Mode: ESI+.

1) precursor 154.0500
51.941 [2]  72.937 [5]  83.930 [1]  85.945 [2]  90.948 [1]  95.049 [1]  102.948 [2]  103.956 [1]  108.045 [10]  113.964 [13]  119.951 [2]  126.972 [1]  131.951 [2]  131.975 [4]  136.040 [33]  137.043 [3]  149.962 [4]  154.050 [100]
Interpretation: Ion C7H8NO3+, likely [M+H]+ of C7H7NO3; structure open. Confidence 0.96. Retention time: 3 s.
Candidates for C7H7NO3 [M+H]+, with the chance of each: 5-Aminosalicylic acid, Nc1ccc(O)c(C(=O)O)c1 (0.31); Iso-maleimycin, O=C1NC(=O)C2=C1CC(O)C2 (0.06); 2-Amino-5-hydroxybenzoic acid, Nc1ccc(O)cc1C(=O)O (0.06); 3-Hydroxyanthranilic acid, Nc1c(O)cccc1C(=O)O (0.06); other (0.51)
Peaks: 154.050 precursor; 136.040 C7H6NO2+ (H2O lost); 108.045 C6H6NO+ (CH2O2 lost); 95.049 C6H7O+ (CHNO2 lost)

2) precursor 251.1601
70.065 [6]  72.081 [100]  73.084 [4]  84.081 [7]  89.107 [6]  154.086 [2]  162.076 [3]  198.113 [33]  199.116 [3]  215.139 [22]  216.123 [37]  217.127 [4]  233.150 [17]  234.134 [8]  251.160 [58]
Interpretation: Ion C10H23N2O5+, likely [M+H]+ of C10H22N2O5; structure open. Confidence 1.00. Retention time: 12 s.
Candidates for C10H22N2O5 [M+H]+, with the chance of each: NCCCCNCC(=O)C(O)C(O)C(O)CO (in silico) (0.05); NCCCCNC1C(O)OC(CO)C(O)C1O (in silico) (0.04); NCCCCNCC1(O)OC(CO)C(O)C1O (in silico) (0.04); NCCCCNC(C=O)C(O)C(O)C(O)CO (in silico) (0.03); other (0.84)
Peaks: 251.160 precursor; 234.134 C10H20NO5+ (NH3 lost); 233.150 C10H21N2O4+ (H2O lost); 216.123 C10H18NO4+ (H2O + NH3 lost); 215.139 C10H19N2O3+ (2 H2O lost); 198.113 C10H16NO3+ (2 H2O + NH3 lost); 89.107 C4H13N2+; 84.081 C5H10N+; 72.081 C4H10N+; 70.065 C4H8N+

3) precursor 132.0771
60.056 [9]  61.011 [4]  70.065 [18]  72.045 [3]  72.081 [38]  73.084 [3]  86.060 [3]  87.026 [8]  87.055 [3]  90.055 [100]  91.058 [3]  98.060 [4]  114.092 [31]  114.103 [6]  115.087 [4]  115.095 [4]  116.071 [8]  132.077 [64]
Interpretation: Ion C4H10N3O2+, likely [M+H]+ of C4H9N3O2; structure open. Confidence 0.90. Retention time: 16 s.
Candidates for C4H9N3O2 [M+H]+, with the chance of each: Creatine, CN(CC(=O)O)C(=N)N (0.18); 2-carbamimidamidopropanoic acid, CC(NC(=N)N)C(=O)O (0.09); other (0.73)
Peaks: 132.077 precursor; 90.055 C3H8NO2+ (CH2N2 lost)

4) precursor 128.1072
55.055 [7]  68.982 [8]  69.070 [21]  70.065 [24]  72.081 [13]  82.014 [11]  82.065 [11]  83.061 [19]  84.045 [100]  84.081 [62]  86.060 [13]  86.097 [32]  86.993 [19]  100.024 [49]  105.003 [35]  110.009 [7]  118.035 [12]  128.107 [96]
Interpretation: Ion formula C7H14NO+; adduct and structure open. Confidence 0.99. Retention time: 17 s.
Peaks: 128.107 precursor; 86.097 C5H12N+ (C2H2O lost); 86.060 C4H8NO+ (C3H6 lost); 84.081 C5H10N+ (C2H4O lost); 84.045 C4H6NO+ (C3H8 lost); 82.065 C5H8N+ (C2H6O lost); 72.081 C4H10N+ (C3H4O lost); 70.065 C4H8N+ (C3H6O lost); 69.070 C5H9+ (C2H5NO lost); 55.055 C4H7+ (C3H7NO lost)

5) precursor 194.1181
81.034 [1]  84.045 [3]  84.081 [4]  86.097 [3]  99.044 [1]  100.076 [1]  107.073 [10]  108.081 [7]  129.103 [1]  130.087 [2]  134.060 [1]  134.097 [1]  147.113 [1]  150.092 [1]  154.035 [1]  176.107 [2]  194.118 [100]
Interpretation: Ion C11H16NO2+, likely [M+H]+ of C11H15NO2; structure open. Confidence 0.72. Retention time: 18 s.
Peaks: 194.118 precursor; 176.107 C11H14NO+ (H2O lost); 150.092 C9H12NO+ (C2H4O lost); 134.097 C9H12N+ (C2H4O2 lost); 134.060 C8H8NO+ (C3H8O lost); 130.087 C6H12NO2+ (C5H4 lost); 108.081 C7H10N+ (C4H6O2 lost); 107.073 C7H9N+•; 100.076 C5H10NO+ (C6H6O lost); 99.044 C5H7O2+ (C6H9N lost); 86.097 C5H12N+; 84.081 C5H10N+; 84.045 C4H6NO+; 81.034 C5H5O+

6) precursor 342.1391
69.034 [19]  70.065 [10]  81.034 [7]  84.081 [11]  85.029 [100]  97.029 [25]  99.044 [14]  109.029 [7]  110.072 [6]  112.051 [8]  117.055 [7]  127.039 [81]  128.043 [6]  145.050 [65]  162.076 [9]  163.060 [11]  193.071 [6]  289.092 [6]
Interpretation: Ion C12H24NO10+, likely [M+NH4]+ of C12H20O10; structure open. Confidence 0.97. Retention time: 18 s.
Peaks: 289.092 C12H17O8+ (2 H2O + NH3 lost); 193.071 C7H13O6+; 163.060 C6H11O5+; 162.076 C6H12NO4+; 145.050 C6H9O4+; 127.039 C6H7O3+; 117.055 C5H9O3+; 109.029 C6H5O2+; 99.044 C5H7O2+; 97.029 C5H5O2+; 85.029 C4H5O2+; 81.034 C5H5O+; 69.034 C4H5O+

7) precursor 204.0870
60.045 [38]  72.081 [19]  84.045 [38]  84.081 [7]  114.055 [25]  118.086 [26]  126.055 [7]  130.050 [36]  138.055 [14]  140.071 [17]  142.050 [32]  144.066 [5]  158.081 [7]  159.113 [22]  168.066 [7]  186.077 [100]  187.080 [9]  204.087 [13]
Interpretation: Ion formula C8H14NO5+; adduct and structure open. Class: Carboxylic acids and derivatives. Confidence 1.00. Retention time: 19 s.
Peaks: 204.087 precursor; 186.077 C8H12NO4+ (H2O lost); 168.066 C8H10NO3+ (2 H2O lost); 158.081 C7H12NO3+ (CH2O2 lost); 144.066 C6H10NO3+ (C2H4O2 lost); 142.050 C6H8NO3+ (C2H6O2 lost); 140.071 C7H10NO2+ (CH2O2 + H2O lost); 138.055 C7H8NO2+ (CH6O3 lost); 130.050 C5H8NO3+ (C3H6O2 lost); 126.055 C6H8NO2+ (C2H6O3 lost); 118.086 C5H12NO2+ (C3H2O3 lost); 114.055 C5H8NO2+ (C3H6O3 lost); 84.081 C5H10N+; 84.045 C4H6NO+; 72.081 C4H10N+; 60.045 C2H6NO+

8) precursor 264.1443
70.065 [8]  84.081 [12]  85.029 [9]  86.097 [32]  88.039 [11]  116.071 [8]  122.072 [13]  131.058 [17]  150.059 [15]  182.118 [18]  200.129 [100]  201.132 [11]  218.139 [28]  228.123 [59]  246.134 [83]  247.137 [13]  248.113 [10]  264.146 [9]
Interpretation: Ion C11H22NO6+, likely [M+H]+ of C11H21NO6; structure open. Class: Carboxylic acids and derivatives. Confidence 0.97. Retention time: 23 s.
Candidates for C11H21NO6 [M+H]+, with the chance of each: CC(C)CC(NCC(=O)C(O)C(O)CO)C(=O)O (0.19); CC(C)CC(NCC1(O)OCC(O)C1O)C(=O)O (in silico) (0.06); other (0.75)
Peaks: 264.146 precursor; 248.113 C10H18NO6+ (CH4 lost); 246.134 C11H20NO5+ (H2O lost); 228.123 C11H18NO4+ (2 H2O lost); 218.139 C10H20NO4+ (CH2O2 lost); 200.129 C10H18NO3+ (CH2O2 + H2O lost); 182.118 C10H16NO2+ (CH6O4 lost); 116.071 C5H10NO2+; 88.039 C3H6NO2+; 86.097 C5H12N+; 85.029 C4H5O2+; 84.081 C5H10N+; 70.065 C4H8N+

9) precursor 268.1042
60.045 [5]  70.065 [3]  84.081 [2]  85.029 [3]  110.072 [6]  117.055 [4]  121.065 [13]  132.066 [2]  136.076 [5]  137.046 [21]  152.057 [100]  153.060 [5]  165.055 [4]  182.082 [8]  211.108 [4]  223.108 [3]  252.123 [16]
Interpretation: Ion C10H14N5O4+, likely [M+H]+ of C10H13N5O4; structure open. Class: Purine nucleosides. Confidence 0.98. Retention time: 24 s.
Candidates for C10H13N5O4 [M+H]+, with the chance of each: 2'-Deoxyguanosine, N=c1nc(O)c2ncn(C3CC(O)C(CO)O3)c2[nH]1 (0.22); O=c1[nH]c(NC2CC(O)C(CO)O2)nc2nc[nH]c12 (0.06); other (0.72)
Peaks: 152.057 C5H6N5O+; 137.046 C5H5N4O+; 136.076 C8H10NO+; 110.072 C5H8N3+; 60.045 C2H6NO+

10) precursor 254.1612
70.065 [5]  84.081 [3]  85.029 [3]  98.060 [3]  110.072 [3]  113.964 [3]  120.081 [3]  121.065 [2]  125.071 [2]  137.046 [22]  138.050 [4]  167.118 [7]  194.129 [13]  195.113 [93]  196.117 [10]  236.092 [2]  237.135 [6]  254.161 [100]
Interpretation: Ion formula C11H20N5O2+; adduct and structure open. Class: Carboxylic acids and derivatives. Confidence 0.99. Retention time: 24 s.
Peaks: 254.161 precursor; 237.135 C11H17N4O2+ (NH3 lost); 195.113 C10H15N2O2+ (CH5N3 lost); 194.129 C10H16N3O+ (CH4N2O lost); 167.118 C9H15N2O+ (C2H5N3O lost); 137.046 C5H5N4O+; 70.065 C4H8N+

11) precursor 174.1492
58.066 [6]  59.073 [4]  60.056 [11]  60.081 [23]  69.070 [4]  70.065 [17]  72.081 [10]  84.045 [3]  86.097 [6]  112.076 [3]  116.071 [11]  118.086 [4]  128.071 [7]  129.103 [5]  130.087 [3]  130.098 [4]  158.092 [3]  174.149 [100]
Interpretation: Ion formula C9H20NO2+; adduct and structure open. Confidence 0.99. Retention time: 25 s.
Peaks: 174.149 precursor; 130.087 C6H12NO2+ (C3H8 lost); 118.086 C5H12NO2+ (C4H8 lost); 116.071 C5H10NO2+ (C4H10 lost); 112.076 C6H10NO+ (C3H10O lost); 86.097 C5H12N+ (C4H8O2 lost); 84.045 C4H6NO+ (C5H14O lost); 72.081 C4H10N+; 70.065 C4H8N+; 69.070 C5H9+; 60.081 C3H10N+; 58.066 C3H8N+

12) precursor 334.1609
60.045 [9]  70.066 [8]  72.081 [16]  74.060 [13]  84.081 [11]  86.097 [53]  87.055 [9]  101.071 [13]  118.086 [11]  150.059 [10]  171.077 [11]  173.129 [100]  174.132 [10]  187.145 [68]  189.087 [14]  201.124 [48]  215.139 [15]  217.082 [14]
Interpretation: Ion C13H24N3O7+, likely [M+H]+ of C13H23N3O7; structure open. Confidence 1.00. Retention time: 27 s.
Peaks: 217.082 C8H13N2O5+; 215.139 C10H19N2O3+; 201.124 C9H17N2O3+; 189.087 C7H13N2O4+; 187.145 C9H19N2O2+; 173.129 C8H17N2O2+; 171.077 C7H11N2O3+; 118.086 C5H12NO2+; 101.071 C4H9N2O+; 87.055 C3H7N2O+; 86.097 C5H12N+; 84.081 C5H10N+; 74.060 C3H8NO+; 72.081 C4H10N+; 70.066 C4H8N+; 60.045 C2H6NO+

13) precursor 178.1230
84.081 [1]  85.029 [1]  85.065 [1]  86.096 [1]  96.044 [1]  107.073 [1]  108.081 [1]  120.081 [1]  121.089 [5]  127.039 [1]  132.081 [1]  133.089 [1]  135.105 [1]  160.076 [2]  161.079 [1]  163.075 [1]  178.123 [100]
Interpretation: Ion formula C11H16NO+; adduct and structure open. Confidence 0.98. Retention time: 27 s.
Peaks: 178.123 precursor; 135.105 C9H13N+•; 132.081 C9H10N+ (C2H6O lost); 121.089 C8H11N+•; 120.081 C8H10N+ (C3H6O lost); 108.081 C7H10N+ (C4H6O lost); 107.073 C7H9N+•; 96.044 C5H6NO+ (C6H10 lost); 86.096 C5H12N+ (C6H4O lost); 85.065 C5H9O+ (C6H7N lost); 84.081 C5H10N+ (C6H6O lost)

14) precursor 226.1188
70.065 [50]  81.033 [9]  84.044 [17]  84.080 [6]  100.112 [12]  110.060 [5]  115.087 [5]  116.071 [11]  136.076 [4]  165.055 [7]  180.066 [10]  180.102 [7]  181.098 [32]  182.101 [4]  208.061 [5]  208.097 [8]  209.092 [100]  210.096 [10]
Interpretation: Ion C10H16N3O3+, likely [M+H]+ of C10H15N3O3; structure open. Class: Carboxylic acids and derivatives. Confidence 0.88. Retention time: 28 s.
Peaks: 209.092 C10H13N2O3+ (NH3 lost); 181.098 C9H13N2O2+ (CH3NO lost); 180.066 C9H10NO3+ (CH6N2 lost); 165.055 C9H9O3+ (CH7N3 lost); 136.076 C8H10NO+ (C2H6N2O2 lost); 116.071 C5H10NO2+; 115.087 C5H11N2O+; 110.060 C6H8NO+; 100.112 C6H14N+; 84.080 C5H10N+; 84.044 C4H6NO+; 81.033 C5H5O+; 70.065 C4H8N+

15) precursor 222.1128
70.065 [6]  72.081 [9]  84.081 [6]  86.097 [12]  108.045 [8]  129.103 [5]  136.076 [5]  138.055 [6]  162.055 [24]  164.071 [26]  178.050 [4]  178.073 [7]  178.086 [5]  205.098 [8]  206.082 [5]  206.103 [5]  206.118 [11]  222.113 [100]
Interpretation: Ion C12H16NO3+, likely [M+H]+ of C12H15NO3; structure open. Confidence 0.70. Retention time: 29 s.
Peaks: 222.113 precursor; 206.082 C11H12NO3+ (CH4 lost); 178.086 C10H12NO2+ (C2H4O lost); 178.050 C9H8NO3+ (C3H8 lost); 164.071 C9H10NO2+ (C3H6O lost); 162.055 C9H8NO2+ (C3H8O lost); 138.055 C7H8NO2+ (C5H8O lost); 136.076 C8H10NO+ (C4H6O2 lost); 108.045 C6H6NO+; 86.097 C5H12N+; 84.081 C5H10N+; 72.081 C4H10N+; 70.065 C4H8N+

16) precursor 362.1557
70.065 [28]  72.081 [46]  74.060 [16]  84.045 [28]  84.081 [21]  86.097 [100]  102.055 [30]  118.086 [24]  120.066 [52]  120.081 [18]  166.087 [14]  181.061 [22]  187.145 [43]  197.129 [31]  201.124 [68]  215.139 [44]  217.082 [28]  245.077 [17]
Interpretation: Ion C14H24N3O8+, likely [M+H]+ of C14H23N3O8; structure open. Confidence 0.98. Retention time: 29 s.
Peaks: 245.077 C9H13N2O6+; 217.082 C8H13N2O5+; 215.139 C10H19N2O3+; 201.124 C9H17N2O3+; 197.129 C10H17N2O2+; 187.145 C9H19N2O2+; 181.061 C8H9N2O3+; 166.087 C9H12NO2+; 120.081 C8H10N+; 120.066 C4H10NO3+; 118.086 C5H12NO2+; 102.055 C4H8NO2+; 86.097 C5H12N+; 84.081 C5H10N+; 84.045 C4H6NO+; 74.060 C3H8NO+; 72.081 C4H10N+; 70.065 C4H8N+

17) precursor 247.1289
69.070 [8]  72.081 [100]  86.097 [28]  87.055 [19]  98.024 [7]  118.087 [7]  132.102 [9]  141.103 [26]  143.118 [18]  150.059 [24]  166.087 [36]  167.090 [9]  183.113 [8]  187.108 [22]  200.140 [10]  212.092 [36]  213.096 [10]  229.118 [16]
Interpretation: Ion C10H19N2O5+, likely [M+H]+ of C10H18N2O5; structure open. Class: Carboxylic acids and derivatives. Confidence 0.96. Retention time: 31 s.
Candidates for C10H18N2O5 [M+H]+, with the chance of each: Asp-Ile, CCC(C)C(NC(=O)C(N)CC(=O)O)C(=O)O (0.07); aspartylleucine, CC(C)CC(NC(=O)C(N)CC(=O)O)C(=O)O (0.06); other (0.87)
Peaks: 229.118 C10H17N2O4+ (H2O lost); 212.092 C10H14NO4+ (H2O + NH3 lost); 187.108 C8H15N2O3+ (C2H4O2 lost); 183.113 C9H15N2O2+ (CH2O2 + H2O lost); 166.087 C9H12NO2+ (CH7NO3 lost); 143.118 C7H15N2O+; 141.103 C7H13N2O+; 132.102 C6H14NO2+; 118.087 C5H12NO2+; 98.024 C4H4NO2+; 87.055 C3H7N2O+; 86.097 C5H12N+; 72.081 C4H10N+; 69.070 C5H9+

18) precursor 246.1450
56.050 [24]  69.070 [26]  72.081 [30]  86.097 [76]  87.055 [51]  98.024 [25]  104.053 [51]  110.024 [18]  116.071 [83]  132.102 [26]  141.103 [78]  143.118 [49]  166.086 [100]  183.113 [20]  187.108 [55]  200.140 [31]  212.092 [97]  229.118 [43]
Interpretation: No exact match. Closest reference: aspartylleucine, CC(C)CC(NC(=O)C(N)CC(=O)O)C(=O)O ([M+H]+ 247.1288), shifted by -0.9840 (+HN -O). Formula C10H19N3O4, [M+H]+. Treat the relationship as a lead only. Retention time: 32 s.
Peaks: 229.118 C10H17N2O4+ (NH3 lost); 200.140 C9H18N3O2+ (CH2O2 lost); 187.108 C8H15N2O3+ (C2H5NO lost); 183.113 C9H15N2O2+ (CH5NO2 lost); 166.086 C9H12NO2+ (CH8N2O2 lost); 143.118 C7H15N2O+; 141.103 C7H13N2O+; 132.102 C6H14NO2+; 116.071 C5H10NO2+; 110.024 C5H4NO2+; 98.024 C4H4NO2+; 87.055 C3H7N2O+; 86.097 C5H12N+; 72.081 C4H10N+; 69.070 C5H9+; 56.050 C3H6N+

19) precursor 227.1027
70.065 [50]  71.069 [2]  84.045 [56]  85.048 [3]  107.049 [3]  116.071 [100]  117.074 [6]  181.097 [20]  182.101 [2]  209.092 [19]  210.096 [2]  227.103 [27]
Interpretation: [M+H]+, C10H14N2O4, O=C1CCC(C(=O)N2CCCC2C(=O)O)N1, PyroGlu-Pro [level 2]. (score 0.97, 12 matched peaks). Retention time: 32 s.
Peaks: 227.103 precursor; 209.092 C10H13N2O3+ (H2O lost); 181.097 C9H13N2O2+ (CH2O2 lost); 116.071 C5H10NO2+; 84.045 C4H6NO+ (*C1CCC(=O)N1); 70.065 C4H8N+ pyrrolinium (proline/pyrrolidine immonium)

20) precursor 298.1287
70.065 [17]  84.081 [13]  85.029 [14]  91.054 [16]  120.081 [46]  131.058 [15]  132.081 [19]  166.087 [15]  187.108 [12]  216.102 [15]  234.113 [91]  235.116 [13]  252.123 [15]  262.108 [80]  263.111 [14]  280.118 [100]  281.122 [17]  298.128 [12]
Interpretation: Ion C14H20NO6+, likely [M+H]+ of C14H19NO6; structure open. Class: Carboxylic acids and derivatives. Confidence 0.94. Retention time: 34 s.
Candidates for C14H19NO6 [M+H]+, with the chance of each: O=C(O)C(Cc1ccccc1)NCC1(O)OCC(O)C1O (0.24); O=C(O)C(Cc1ccccc1)NCC(=O)C(O)C(O)CO (0.19); other (0.57)
Peaks: 298.128 precursor; 280.118 C14H18NO5+ (H2O lost); 262.108 C14H16NO4+ (2 H2O lost); 252.123 C13H18NO4+ (CH2O2 lost); 234.113 C13H16NO3+ (CH2O2 + H2O lost); 216.102 C13H14NO2+ (CH6O4 lost); 166.087 C9H12NO2+; 132.081 C9H10N+; 120.081 C8H10N+; 91.054 C7H7+; 85.029 C4H5O2+; 84.081 C5H10N+; 70.065 C4H8N+

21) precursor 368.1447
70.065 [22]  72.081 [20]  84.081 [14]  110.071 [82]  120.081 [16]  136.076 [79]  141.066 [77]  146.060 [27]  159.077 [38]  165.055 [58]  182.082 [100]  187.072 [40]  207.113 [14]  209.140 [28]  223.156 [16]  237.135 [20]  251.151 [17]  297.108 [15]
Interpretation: Ion C16H22N3O7+, likely [M+H]+ of C16H21N3O7; structure open. Confidence 0.97. Retention time: 35 s.
Peaks: 297.108 C13H17N2O6+ (C3H5NO lost); 207.113 C11H15N2O2+; 187.072 C7H11N2O4+; 182.082 C9H12NO3+; 165.055 C9H9O3+; 159.077 C6H11N2O3+; 146.060 C9H8NO+; 141.066 C6H9N2O2+; 136.076 C8H10NO+; 120.081 C8H10N+; 110.071 C5H8N3+; 84.081 C5H10N+; 72.081 C4H10N+; 70.065 C4H8N+

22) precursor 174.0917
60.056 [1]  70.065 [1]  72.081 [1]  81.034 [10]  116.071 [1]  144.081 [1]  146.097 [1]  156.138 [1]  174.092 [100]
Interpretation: Ion formula C11H12NO+; adduct and structure open. Confidence 0.93. Retention time: 36 s.
Peaks: 174.092 precursor; 146.097 C10H12N+ (CO lost); 144.081 C10H10N+ (CH2O lost); 81.034 C5H5O+ (C6H7N lost); 70.065 C4H8N+

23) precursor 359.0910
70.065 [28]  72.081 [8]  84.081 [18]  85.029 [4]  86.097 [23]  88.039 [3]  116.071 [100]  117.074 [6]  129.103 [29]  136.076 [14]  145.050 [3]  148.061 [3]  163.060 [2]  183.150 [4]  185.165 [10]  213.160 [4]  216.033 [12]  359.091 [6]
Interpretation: Ion C14H19N2O7S+, likely [M+H]+ of C14H18N2O7S; structure open. Class: Carboxylic acids and derivatives. Confidence 0.97. Retention time: 37 s.
Candidates for C14H18N2O7S [M+H]+, with the chance of each: NC(Cc1ccc(OS(=O)(=O)O)cc1)C(=O)N1CCCC1C(=O)O (in silico) (0.21); other (0.79)
Peaks: 359.091 precursor; 216.033 C8H10NO4S+; 136.076 C8H10NO+; 129.103 C6H13N2O+; 116.071 C5H10NO2+; 86.097 C5H12N+; 85.029 C4H5O2+; 84.081 C5H10N+; 72.081 C4H10N+; 70.065 C4H8N+

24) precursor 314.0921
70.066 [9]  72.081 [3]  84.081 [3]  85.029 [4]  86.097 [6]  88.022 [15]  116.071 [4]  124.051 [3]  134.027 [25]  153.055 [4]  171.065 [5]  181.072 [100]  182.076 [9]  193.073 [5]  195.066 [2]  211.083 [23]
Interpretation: Tentative composition C11H16N5O4S+. Class: Imidazopyrimidines. Confidence 0.64. Retention time: 38 s.
Candidates for C11H15N5O4S [M+H]+, with the chance of each: Cn1c(=O)c2c(ncn2CSCC(N)C(=O)O)n(C)c1=O (in silico) (0.13); Cn1c(=O)c2c(ncn2CNC(CS)C(=O)O)n(C)c1=O (in silico) (0.03); other (0.84)
Peaks: 211.083 C8H11N4O3+; 193.073 C8H9N4O2+; 181.072 C7H9N4O2+; 171.065 C8H11O4+; 153.055 C8H9O3+; 134.027 C4H8NO2S+; 88.022 C3H6NS+; 86.097 C5H12N+; 85.029 C4H5O2+; 70.066 C4H8N+

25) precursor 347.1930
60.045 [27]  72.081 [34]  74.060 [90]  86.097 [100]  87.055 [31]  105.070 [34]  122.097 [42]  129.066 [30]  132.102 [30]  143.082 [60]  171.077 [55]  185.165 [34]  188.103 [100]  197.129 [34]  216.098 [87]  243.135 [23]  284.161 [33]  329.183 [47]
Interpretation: Ion C14H27N4O6+, likely [M+H]+ of C14H26N4O6; structure open. Class: Polypeptides. Confidence 0.99. Retention time: 41 s.
Candidates for C14H26N4O6 [M+H]+, with the chance of each: Asn-Thr-Leu, CC(C)CC(NC(=O)C(NC(=O)C(N)CC(N)=O)C(C)O)C(=O)O (0.13); Asn-Thr-Ile, CCC(C)C(NC(=O)C(NC(=O)C(N)CC(N)=O)C(C)O)C(=O)O (0.06); other (0.81)
Peaks: 329.183 C14H25N4O5+ (H2O lost); 284.161 C13H22N3O4+ (CH5NO2 lost); 243.135 C11H19N2O4+; 216.098 C8H14N3O4+; 197.129 C10H17N2O2+; 188.103 C7H14N3O3+; 185.165 C10H21N2O+; 171.077 C7H11N2O3+; 143.082 C6H11N2O2+; 132.102 C6H14NO2+; 129.066 C5H9N2O2+; 122.097 C8H12N+; 105.070 C8H9+; 87.055 C3H7N2O+; 86.097 C5H12N+; 74.060 C3H8NO+; 72.081 C4H10N+; 60.045 C2H6NO+

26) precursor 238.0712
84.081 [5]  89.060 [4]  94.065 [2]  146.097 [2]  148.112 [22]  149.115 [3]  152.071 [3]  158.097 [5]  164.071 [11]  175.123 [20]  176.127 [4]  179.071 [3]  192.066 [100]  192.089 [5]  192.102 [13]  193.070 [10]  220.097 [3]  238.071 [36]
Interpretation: Ion C11H12NO5+, likely [M+H]+ of C11H11NO5; structure open. Confidence 0.90. Retention time: 43 s.
Peaks: 238.071 precursor; 192.066 C10H10NO3+ (CH2O2 lost); 164.071 C9H10NO2+ (C2H2O3 lost)

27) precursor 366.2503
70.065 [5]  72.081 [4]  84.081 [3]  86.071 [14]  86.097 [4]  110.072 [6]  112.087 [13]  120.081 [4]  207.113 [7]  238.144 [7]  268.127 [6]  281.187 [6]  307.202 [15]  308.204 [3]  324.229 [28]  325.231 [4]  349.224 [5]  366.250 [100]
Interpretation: Ion C18H32N5O3+, likely [M+H]+ of C18H31N5O3; structure open. Confidence 0.84. Retention time: 44 s.
Candidates for C18H31N5O3 [M+H]+, with the chance of each: N=C(N)N1CCN(CCCCN2C(=O)CC3(CCCC3)C(O)C2=O)CC1 (in silico) (0.19); other (0.81)
Peaks: 366.250 precursor; 349.224 C18H29N4O3+ (NH3 lost); 324.229 C17H30N3O3+ (CH2N2 lost); 307.202 C17H27N2O3+ (CH5N3 lost); 281.187 C15H25N2O3+ (C3H7N3 lost); 238.144 C13H20NO3+; 207.113 C11H15N2O2+; 120.081 C8H10N+; 112.087 C5H10N3+; 110.072 C5H8N3+; 86.097 C5H12N+; 86.071 C3H8N3+; 84.081 C5H10N+; 72.081 C4H10N+; 70.065 C4H8N+

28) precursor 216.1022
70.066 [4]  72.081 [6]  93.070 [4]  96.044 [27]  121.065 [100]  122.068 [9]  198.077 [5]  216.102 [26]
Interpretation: Ion C13H14NO2+, likely [M+H]+ of C13H13NO2; structure open. Confidence 0.77. Retention time: 46 s.
Candidates for C13H14NO2 [M]+, with the chance of each: Oc1ccc(CC[n+]2cccc(O)c2)cc1 (in silico) (0.19); other (0.81)
Peaks: 216.102 precursor; 121.065 C8H9O+ (C5H5NO lost); 96.044 C5H6NO+; 93.070 C7H9+

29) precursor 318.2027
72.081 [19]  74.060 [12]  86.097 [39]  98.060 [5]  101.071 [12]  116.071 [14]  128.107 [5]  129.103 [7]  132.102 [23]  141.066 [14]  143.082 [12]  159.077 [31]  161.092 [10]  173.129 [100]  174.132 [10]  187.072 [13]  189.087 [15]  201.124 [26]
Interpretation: Ion C14H28N3O5+, likely [M+H]+ of C14H27N3O5; structure open. Class: Polypeptides. Confidence 0.97. Retention time: 48 s.
Candidates for C14H27N3O5 [M+H]+, with the chance of each: Thr-Val-Val, CC(C)C(NC(=O)C(NC(=O)C(N)C(C)O)C(C)C)C(=O)O (0.15); Ser-Leu-Val, CC(C)CC(NC(=O)C(N)CO)C(=O)NC(C(=O)O)C(C)C (0.03); other (0.82)
Peaks: 201.124 C9H17N2O3+; 189.087 C7H13N2O4+; 187.072 C7H11N2O4+; 173.129 C8H17N2O2+; 161.092 C6H13N2O3+; 159.077 C6H11N2O3+; 143.082 C6H11N2O2+; 141.066 C6H9N2O2+; 132.102 C6H14NO2+; 129.103 C6H13N2O+; 128.107 C7H14NO+; 116.071 C5H10NO2+; 101.071 C4H9N2O+; 98.060 C5H8NO+; 86.097 C5H12N+; 74.060 C3H8NO+; 72.081 C4H10N+

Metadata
Sample origin: Homo sapiens
Acquired on: Q Exactive
Preparation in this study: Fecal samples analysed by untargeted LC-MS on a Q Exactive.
Clinical group: inflammatory bowel disease
Material: feces
Data set: IBD Stool Samples Metabolomics
Keywords: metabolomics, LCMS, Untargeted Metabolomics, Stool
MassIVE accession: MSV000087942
